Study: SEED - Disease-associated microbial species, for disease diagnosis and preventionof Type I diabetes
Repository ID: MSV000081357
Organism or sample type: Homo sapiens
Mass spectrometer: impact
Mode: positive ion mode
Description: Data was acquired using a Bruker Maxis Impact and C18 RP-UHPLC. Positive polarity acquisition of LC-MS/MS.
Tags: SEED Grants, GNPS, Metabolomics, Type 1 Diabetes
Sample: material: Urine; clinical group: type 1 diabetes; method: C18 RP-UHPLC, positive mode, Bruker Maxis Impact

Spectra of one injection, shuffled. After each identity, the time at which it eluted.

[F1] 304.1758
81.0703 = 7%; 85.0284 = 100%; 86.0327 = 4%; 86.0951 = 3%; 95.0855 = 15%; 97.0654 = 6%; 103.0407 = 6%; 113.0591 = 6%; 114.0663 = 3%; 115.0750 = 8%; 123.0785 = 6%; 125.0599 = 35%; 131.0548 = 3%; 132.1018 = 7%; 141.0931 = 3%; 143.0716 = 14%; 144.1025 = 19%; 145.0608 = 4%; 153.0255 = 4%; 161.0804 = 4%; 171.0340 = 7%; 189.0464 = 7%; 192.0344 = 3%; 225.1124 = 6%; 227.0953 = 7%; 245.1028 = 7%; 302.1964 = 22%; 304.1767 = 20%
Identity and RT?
CAR 7:1;O2, C14H25NO6, [M+H]+; acylcarnitine by its class-specific fragments. RT = 60 s.
Peaks: 304.1767 = precursor | 245.1028 = C11H17O6+ (C3H9N lost) | 225.1124 = C12H17O4+ (C2H9NO2 lost) | 144.1025 = C7H14NO2+ (C7H12O4 lost) | 143.0716 = C7H11O3+ (C7H15NO3 lost) | 132.1018 = C6H14NO2+ (C8H12O4 lost) | 125.0599 = C7H9O2+ (C7H17NO4 lost) | 115.0750 = C6H11O2+ (C8H15NO4 lost) | 113.0591 = C6H9O2+ (C8H17NO4 lost) | 97.0654 = C6H9O+ | 95.0855 = C7H11+ | 85.0284 = C4H5O2+ | 81.0703 = C6H9+

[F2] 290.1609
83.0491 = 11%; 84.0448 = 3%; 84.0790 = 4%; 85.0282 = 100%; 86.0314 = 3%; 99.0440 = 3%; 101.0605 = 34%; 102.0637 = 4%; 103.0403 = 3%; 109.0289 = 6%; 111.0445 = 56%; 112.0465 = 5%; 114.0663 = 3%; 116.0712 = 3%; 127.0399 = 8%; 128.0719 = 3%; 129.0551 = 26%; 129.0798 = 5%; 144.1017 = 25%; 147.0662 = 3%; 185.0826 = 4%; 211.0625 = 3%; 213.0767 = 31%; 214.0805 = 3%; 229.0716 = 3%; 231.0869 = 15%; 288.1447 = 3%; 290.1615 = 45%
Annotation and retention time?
Lipid: CAR 6:1;O2 (C13H23NO6, [M+H]+). Only the carbons, unsaturation and extra oxygens of the chain are known. RT = 31 s.
Peaks: 290.1615 = precursor | 231.0869 = C10H15O6+ (C3H9N lost) | 213.0767 = C10H13O5+ (C3H11NO lost) | 144.1017 = C7H14NO2+ (C6H10O4 lost) | 129.0551 = C6H9O3+ (C7H15NO3 lost) | 127.0399 = C6H7O3+ (C7H17NO3 lost) | 111.0445 = C6H7O2+ (C7H17NO4 lost) | 109.0289 = C6H5O2+ (C7H19NO4 lost) | 101.0605 = C5H9O2+ (C8H15NO4 lost) | 85.0282 = C4H5O2+ | 83.0491 = C5H7O+

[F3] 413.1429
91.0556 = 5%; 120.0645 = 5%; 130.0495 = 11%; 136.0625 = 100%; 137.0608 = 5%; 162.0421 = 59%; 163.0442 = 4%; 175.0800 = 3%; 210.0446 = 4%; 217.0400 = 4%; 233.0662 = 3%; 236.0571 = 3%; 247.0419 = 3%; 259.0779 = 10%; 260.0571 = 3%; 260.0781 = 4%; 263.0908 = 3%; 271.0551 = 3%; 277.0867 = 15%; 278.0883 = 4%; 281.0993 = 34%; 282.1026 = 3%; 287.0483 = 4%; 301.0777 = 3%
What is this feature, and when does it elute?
Formula C15H20N6O8, ion [M+H]+. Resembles N6-Threonylcarbamoyladenosine (CC(O)C(NC(=O)Nc1ncnc2c1ncn2C1OC(CO)C(O)C1O)C(=O)O) but not peak for peak; possibly an isomer. (Nucleosides, nucleotides, and analogues / Purine nucleosides). RT = 118 s.
Peaks: 162.0421 = C6H4N5O+ | 137.0608 = C8H9O2+ | 136.0625 = C5H6N5+

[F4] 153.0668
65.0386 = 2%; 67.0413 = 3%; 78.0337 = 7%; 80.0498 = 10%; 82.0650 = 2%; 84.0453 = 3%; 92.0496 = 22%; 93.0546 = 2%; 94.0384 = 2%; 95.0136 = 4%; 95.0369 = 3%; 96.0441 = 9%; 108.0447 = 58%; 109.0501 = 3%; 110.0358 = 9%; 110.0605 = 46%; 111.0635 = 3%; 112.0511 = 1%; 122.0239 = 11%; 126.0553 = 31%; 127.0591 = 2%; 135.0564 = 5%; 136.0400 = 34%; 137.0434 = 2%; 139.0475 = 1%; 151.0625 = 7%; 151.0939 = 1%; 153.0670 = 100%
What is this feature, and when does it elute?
Tentative: N1-Methyl-2-pyridone-5-carboxamide (C7H8N2O2, [M+H]+), c1cc(C(=N)O)cn(C)c1=O, or a close isomer. RT = 25 s.
Peaks: 136.0400 = C7H6NO2+ (NH3 lost) | 135.0564 = C7H7N2O+ (H2O lost) | 122.0239 = C6H4NO2+ (CH5N lost) | 110.0605 = C6H8NO+ (HNCO lost) | 108.0447 = C6H6NO+ (CH3NO lost) | 92.0496 = C6H6N+ (CH3NO2 lost) | 84.0453 = C4H6NO+ (C3H3NO lost) | 82.0650 = C5H8N+ (C2HNO2 lost) | 80.0498 = C5H6N+ (C2H3NO2 lost) | 78.0337 = C5H4N+ (C2H5NO2 lost) | 65.0386 = C5H5+ (C2H4N2O2 lost)

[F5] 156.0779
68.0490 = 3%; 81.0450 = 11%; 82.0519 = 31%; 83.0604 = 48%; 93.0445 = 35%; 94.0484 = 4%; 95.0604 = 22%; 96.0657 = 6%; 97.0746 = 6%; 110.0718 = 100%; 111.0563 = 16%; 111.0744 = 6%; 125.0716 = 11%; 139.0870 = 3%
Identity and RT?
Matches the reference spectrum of histidine. Formula C6H9N3O2, ion [M+H]+, structure C(c1cnc[nH]1)C(N)C(=O)O. Class: Carboxylic acids and derivatives. RT = 20 s.
Peaks: 111.0563 = C5H7N2O+ (CH3NO lost) | 110.0718 = C5H8N3+ histidine immonium | 95.0604 = C5H7N2+ (CH3NO2 lost) | 93.0445 = C5H5N2+ (CH5NO2 lost) | 83.0604 = C4H7N2+ (*Cc1cnc[nH]1) | 81.0450 = C4H5N2+ (*Cc1cnc[nH]1)

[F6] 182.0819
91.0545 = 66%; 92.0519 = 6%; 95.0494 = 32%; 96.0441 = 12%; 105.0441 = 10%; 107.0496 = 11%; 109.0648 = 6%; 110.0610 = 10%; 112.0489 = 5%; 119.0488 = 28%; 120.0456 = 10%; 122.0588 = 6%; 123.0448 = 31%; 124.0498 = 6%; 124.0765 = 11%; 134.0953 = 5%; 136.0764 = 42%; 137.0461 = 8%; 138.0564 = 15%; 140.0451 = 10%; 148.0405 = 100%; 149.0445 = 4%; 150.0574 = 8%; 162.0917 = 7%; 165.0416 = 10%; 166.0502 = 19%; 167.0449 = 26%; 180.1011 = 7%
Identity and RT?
Best structure, with high confidence: Tyrosine, NC(Cc1ccc(O)cc1)C(=O)O (C9H11NO3, [M+H]+). Class: Carboxylic acids and derivatives. RT = 24 s.
Peaks: 166.0502 = C8H8NO3+ (CH4 lost) | 148.0405 = C8H6NO2+ (CH6O lost) | 138.0564 = C7H8NO2+ (C2H4O lost) | 136.0764 = C8H10NO+ tyrosine immonium | 124.0765 = C7H10NO+ (C2H2O2 lost) | 123.0448 = C7H7O2+ (C2H5NO lost) | 120.0456 = C7H6NO+ (C2H6O2 lost) | 119.0488 = C8H7O+ (CH5NO2 lost) | 110.0610 = C6H8NO+ (C3H4O2 lost) | 109.0648 = C7H9O+ (*Cc1ccc(O)cc1) | 107.0496 = C7H7O+ hydroxybenzyl | 96.0441 = C5H6NO+ (C4H6O2 lost) | 95.0494 = C6H7O+ (*c1ccc(O)cc1) | 91.0545 = C7H7+ benzyl/tropylium
Chance of each structure for C9H11NO3 [M+H]+: Tyrosine, NC(Cc1ccc(O)cc1)C(=O)O: 94% | not listed: 6%

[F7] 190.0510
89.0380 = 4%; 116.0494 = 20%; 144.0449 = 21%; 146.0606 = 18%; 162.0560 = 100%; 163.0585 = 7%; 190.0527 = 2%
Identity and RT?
Tentative: Kynurenic acid (C10H7NO3, [M+H]+), OC(=O)c1cc(=O)c2ccccc2[nH]1, or a close isomer. Ambiguous: 1-oxo-1,2-dihydroisoquinoline-3-carboxylic acid (O=C(O)c1cc2ccccc2c(=O)[nH]1) fits too. RT = 71 s.
Peaks: 190.0527 = precursor | 162.0560 = C9H8NO2+ (CO lost) | 144.0449 = C9H6NO+ (CH2O2 lost) | 116.0494 = C8H6N+ (C2H2O3 lost) | 89.0380 = C7H5+ (C3H3NO3 lost)

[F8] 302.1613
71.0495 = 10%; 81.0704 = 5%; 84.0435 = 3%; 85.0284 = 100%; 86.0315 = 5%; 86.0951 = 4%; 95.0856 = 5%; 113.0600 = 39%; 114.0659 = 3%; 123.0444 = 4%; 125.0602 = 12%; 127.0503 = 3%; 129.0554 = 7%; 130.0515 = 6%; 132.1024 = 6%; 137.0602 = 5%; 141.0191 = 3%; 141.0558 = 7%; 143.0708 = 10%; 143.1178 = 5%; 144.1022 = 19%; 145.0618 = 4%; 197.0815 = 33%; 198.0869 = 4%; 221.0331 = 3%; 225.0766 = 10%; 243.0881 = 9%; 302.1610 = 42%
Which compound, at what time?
Level 3: CAR 7:2;O2 | C14H23NO6 | [M+H]+. RT = 43 s.
Peaks: 302.1610 = precursor | 243.0881 = C11H15O6+ (C3H9N lost) | 225.0766 = C11H13O5+ (C3H11NO lost) | 197.0815 = C10H13O4+ (C4H11NO2 lost) | 144.1022 = C7H14NO2+ (C7H10O4 lost) | 143.0708 = C7H11O3+ (C7H13NO3 lost) | 141.0558 = C7H9O3+ (C7H15NO3 lost) | 137.0602 = C8H9O2+ (C6H15NO4 lost) | 132.1024 = C6H14NO2+ (C8H10O4 lost) | 130.0515 = C5H8NO3+ (C9H16O3 lost) | 129.0554 = C6H9O3+ (C8H15NO3 lost) | 125.0602 = C7H9O2+ (C7H15NO4 lost) | 113.0600 = C6H9O2+ (C8H15NO4 lost) | 95.0856 = C7H11+ | 85.0284 = C4H5O2+ | 81.0704 = C6H9+ | 71.0495 = C4H7O+

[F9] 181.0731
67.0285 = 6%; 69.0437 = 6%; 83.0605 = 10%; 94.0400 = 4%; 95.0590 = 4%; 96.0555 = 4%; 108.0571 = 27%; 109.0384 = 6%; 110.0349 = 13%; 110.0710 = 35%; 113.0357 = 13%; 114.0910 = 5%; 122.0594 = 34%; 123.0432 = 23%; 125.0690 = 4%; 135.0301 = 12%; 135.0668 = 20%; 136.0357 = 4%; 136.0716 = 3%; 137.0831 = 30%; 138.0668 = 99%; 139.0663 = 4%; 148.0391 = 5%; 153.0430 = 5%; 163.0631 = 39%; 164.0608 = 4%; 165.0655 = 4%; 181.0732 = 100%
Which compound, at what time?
Level 3: C7H8N4O2 | [M+H]+ | Theobromine or isomer | n1cn(C)c2c(=O)[nH]c(=O)n(C)c12. Belongs to Organoheterocyclic compounds > Imidazopyrimidines. RT = 33 s.
Peaks: 181.0732 = precursor | 163.0631 = C7H7N4O+ (H2O lost) | 138.0668 = C6H8N3O+ (HNCO lost) | 137.0831 = C6H9N4+ (CO2 lost) | 135.0668 = C6H7N4+ (CH2O2 lost) | 123.0432 = C5H5N3O+• | 113.0357 = C4H5N2O2+ (C3H4N2 lost) | 110.0710 = C5H8N3+ (C2HNO2 lost) | 83.0605 = C4H7N2+ (C3H2N2O2 lost) | 67.0285 = C3H3N2+ (C4H6N2O2 lost)

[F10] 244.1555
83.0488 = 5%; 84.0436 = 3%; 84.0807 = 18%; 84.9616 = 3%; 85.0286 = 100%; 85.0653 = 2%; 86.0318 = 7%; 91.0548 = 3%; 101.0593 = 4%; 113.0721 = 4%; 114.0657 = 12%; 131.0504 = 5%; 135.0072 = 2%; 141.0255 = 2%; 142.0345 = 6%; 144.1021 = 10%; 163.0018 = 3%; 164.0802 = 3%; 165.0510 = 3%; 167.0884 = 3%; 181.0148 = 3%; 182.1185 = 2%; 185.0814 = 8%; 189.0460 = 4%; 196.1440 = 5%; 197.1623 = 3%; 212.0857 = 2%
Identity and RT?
Lipid: CAR 5:1 (C12H21NO4, [M+H]+). RT = 60 s.
Peaks: 185.0814 = C9H13O4+ (C3H9N lost) | 144.1021 = C7H14NO2+ (C5H8O2 lost) | 131.0504 = C9H7O+ (C3H15NO3 lost) | 85.0286 = C4H5O2+ (C8H17NO2 lost) | 84.0807 = C5H10N+ (C7H12O4 lost) | 83.0488 = C5H7O+ (C7H15NO3 lost)

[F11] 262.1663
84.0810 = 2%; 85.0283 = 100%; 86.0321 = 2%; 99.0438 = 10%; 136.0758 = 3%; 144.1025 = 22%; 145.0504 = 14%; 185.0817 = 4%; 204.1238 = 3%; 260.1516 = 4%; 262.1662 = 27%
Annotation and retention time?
Lipid: CAR 5:0;O (C12H23NO5, [M+H]+). RT = 26 s.
Peaks: 262.1662 = precursor | 145.0504 = C6H9O4+ (C6H15NO lost) | 144.1025 = C7H14NO2+ (C5H10O3 lost) | 99.0438 = C5H7O2+ (C7H17NO3 lost) | 85.0283 = C4H5O2+ (C8H19NO3 lost)

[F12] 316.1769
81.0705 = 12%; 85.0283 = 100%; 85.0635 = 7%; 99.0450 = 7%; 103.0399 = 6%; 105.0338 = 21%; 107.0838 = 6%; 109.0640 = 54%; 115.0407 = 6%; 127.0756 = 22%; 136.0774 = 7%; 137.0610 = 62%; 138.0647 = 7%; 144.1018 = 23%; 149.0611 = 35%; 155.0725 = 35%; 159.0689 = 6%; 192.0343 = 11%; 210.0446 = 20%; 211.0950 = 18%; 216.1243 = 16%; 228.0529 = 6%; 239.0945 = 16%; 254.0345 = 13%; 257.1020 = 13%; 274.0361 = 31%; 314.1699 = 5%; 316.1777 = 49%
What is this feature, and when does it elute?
Level 3: CAR 8:2;O2 | C15H25NO6 | [M+H]+. RT = 93 s.
Peaks: 316.1777 = precursor | 257.1020 = C12H17O6+ (C3H9N lost) | 216.1243 = C10H18NO4+ (C5H8O2 lost) | 155.0725 = C11H9N+• | 149.0611 = C9H9O2+ (C6H17NO4 lost) | 144.1018 = C7H14NO2+ (C8H12O4 lost) | 137.0610 = C8H9O2+ (C7H17NO4 lost) | 127.0756 = C7H11O2+ (C8H15NO4 lost) | 109.0640 = C7H9O+ | 105.0338 = C7H5O+ | 103.0399 = C4H7O3+ | 99.0450 = C5H7O2+ | 85.0283 = C4H5O2+ | 81.0705 = C6H9+

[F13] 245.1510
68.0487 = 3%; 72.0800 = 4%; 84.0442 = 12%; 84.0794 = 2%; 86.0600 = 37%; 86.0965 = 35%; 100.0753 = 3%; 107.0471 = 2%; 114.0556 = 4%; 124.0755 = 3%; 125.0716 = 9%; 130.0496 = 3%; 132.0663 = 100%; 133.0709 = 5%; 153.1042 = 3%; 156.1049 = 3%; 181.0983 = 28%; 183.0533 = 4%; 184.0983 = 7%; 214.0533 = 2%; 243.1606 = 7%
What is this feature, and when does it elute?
Likely formula C11H20N2O4 ([M+H]+, ion C11H21N2O4+). Class: Carboxylic acids and derivatives. RT = 27 s.
Peaks: 184.0983 = C9H14NO3+ (C2H7NO lost) | 181.0983 = C9H13N2O2+ (C2H8O2 lost) | 132.0663 = C5H10NO3+ (C6H11NO lost) | 125.0716 = C6H9N2O+ (C5H12O3 lost) | 86.0965 = C5H12N+ (C6H9NO4 lost) | 86.0600 = C4H8NO+ (C7H13NO3 lost) | 84.0442 = C4H6NO+ (C7H15NO3 lost)
Chance of each structure for C11H20N2O4 [M+H]+: isoleucyl-hydroxyproline, CCC(C)C(N)C(=O)N1CC(O)CC1C(=O)O: 15% | CC(C)CC(N)C(=O)N1CC(O)CC1C(=O)O: 11% | not listed: 74%

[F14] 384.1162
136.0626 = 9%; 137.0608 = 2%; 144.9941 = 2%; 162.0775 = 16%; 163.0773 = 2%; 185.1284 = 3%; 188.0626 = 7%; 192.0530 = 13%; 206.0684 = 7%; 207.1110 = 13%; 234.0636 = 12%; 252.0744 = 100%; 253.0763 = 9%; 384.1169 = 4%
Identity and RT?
[M+H]+, C14H17N5O8, O=C(O)CC(Nc1ncnc2c1ncn2C1OC(CO)C(O)C1O)C(=O)O, S-N6-succinyladenosine [level 2]. Compound class: Nucleosides, nucleotides, and analogues / Purine nucleosides. RT = 43 s.
Peaks: 384.1169 = precursor | 252.0744 = C9H10N5O4+ (*n1cnc2c(NC(CC(=O)O)C(=O)O)ncnc21) | 234.0636 = C9H8N5O3+ (C5H10O5 lost) | 206.0684 = C8H8N5O2+ (C6H10O6 lost) | 192.0530 = C7H6N5O2+ (C7H12O6 lost) | 136.0626 = C5H6N5+ protonated adenine

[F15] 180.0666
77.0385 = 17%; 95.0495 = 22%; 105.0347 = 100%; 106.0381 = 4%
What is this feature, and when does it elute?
The ion is C9H10NO3+. Class: Benzene and substituted derivatives. RT = 78 s.
Peaks: 105.0347 = C7H5O+ (C2H5NO2 lost) | 95.0495 = C6H7O+ (C3H3NO2 lost) | 77.0385 = C6H5+ (C3H5NO3 lost)

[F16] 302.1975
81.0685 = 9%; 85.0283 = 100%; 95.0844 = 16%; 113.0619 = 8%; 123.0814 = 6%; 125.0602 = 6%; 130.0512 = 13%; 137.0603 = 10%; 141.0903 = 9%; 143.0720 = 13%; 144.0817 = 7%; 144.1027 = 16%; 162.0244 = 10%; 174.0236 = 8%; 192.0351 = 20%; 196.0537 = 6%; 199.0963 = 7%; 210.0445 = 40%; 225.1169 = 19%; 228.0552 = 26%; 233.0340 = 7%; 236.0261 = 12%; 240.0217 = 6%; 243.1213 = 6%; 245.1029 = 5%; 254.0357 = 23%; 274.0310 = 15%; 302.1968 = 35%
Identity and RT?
[M+H]+ of CAR 8:1;O, C15H27NO5 (rule-based lipid annotation). RT = 83 s.
Peaks: 302.1968 = precursor | 199.0963 = C10H15O4+ (C5H13NO lost) | 144.1027 = C7H14NO2+ (C8H14O3 lost) | 144.0817 = C10H10N+ (C5H18O5 lost) | 141.0903 = C8H13O2+ (C7H15NO3 lost) | 137.0603 = C8H9O2+ (C7H19NO3 lost) | 130.0512 = C5H8NO3+ (C10H20O2 lost) | 125.0602 = C7H9O2+ (C8H19NO3 lost) | 123.0814 = C8H11O+ (C7H17NO4 lost) | 85.0283 = C4H5O2+
